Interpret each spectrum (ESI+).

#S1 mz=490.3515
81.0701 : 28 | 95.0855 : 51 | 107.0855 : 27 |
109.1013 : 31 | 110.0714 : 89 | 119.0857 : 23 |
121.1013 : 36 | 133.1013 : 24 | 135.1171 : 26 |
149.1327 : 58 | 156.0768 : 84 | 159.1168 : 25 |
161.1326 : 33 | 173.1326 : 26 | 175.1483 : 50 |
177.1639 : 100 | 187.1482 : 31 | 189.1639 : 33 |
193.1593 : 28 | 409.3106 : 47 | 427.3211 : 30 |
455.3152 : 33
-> Likely formula C29H44O5 ([M+NH4]+, ion C29H48NO5+). (p = 0.96). Retention 302 s.
Annotated peaks: 455.3152 C29H43O4+ (H2O + NH3 lost) | 427.3211 C28H43O3+ (CH5NO2 lost) | 409.3106 C28H41O2+ (CH7NO3 lost) | 193.1593 C13H21O+ | 189.1639 C14H21+ | 187.1482 C14H19+ | 177.1639 C13H21+ | 175.1483 C13H19+ | 173.1326 C13H17+ | 161.1326 C12H17+ | 159.1168 C12H15+ | 149.1327 C11H17+ | 135.1171 C10H15+ | 133.1013 C10H13+ | 119.0857 C9H11+ | 109.1013 C8H13+ | 107.0855 C8H11+ | 95.0855 C7H11+ | 81.0701 C6H9+

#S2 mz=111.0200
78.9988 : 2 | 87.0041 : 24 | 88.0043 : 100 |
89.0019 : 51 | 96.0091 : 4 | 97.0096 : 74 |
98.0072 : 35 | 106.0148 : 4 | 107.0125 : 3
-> Unknown. Retention 302 s.

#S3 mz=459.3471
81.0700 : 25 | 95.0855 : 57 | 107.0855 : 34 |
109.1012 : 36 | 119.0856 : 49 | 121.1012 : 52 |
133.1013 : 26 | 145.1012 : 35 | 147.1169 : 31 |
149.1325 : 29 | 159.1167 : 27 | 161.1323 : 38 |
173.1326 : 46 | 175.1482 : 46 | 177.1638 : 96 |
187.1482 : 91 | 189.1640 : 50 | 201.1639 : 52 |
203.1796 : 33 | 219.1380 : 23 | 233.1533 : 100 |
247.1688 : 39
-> Likely formula C29H46O4 ([M+H]+, ion C29H47O4+). Likely class: Prenol lipids. (p = 0.98). Retention 303 s.
Annotated peaks: 247.1688 C16H23O2+ | 233.1533 C15H21O2+ | 219.1380 C14H19O2+ | 203.1796 C15H23+ | 201.1639 C15H21+ | 189.1640 C14H21+ | 187.1482 C14H19+ | 177.1638 C13H21+ | 175.1482 C13H19+ | 173.1326 C13H17+ | 161.1323 C12H17+ | 159.1167 C12H15+ | 149.1325 C11H17+ | 147.1169 C11H15+ | 145.1012 C11H13+ | 133.1013 C10H13+ | 119.0856 C9H11+ | 109.1012 C8H13+ | 107.0855 C8H11+ | 95.0855 C7H11+ | 81.0700 C6H9+

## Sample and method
Sample origin: Mus musculus
Acquired on: Q Exactive
Sample: treatment: intermittent hypoxia and hypercapnia; time: age 10 weeks; health: obstructive sleep apnea model; medium: high-fat diet; material: feces; genotype: Ldlr knockout; method: RPLC positive mode Q Exactive
Title: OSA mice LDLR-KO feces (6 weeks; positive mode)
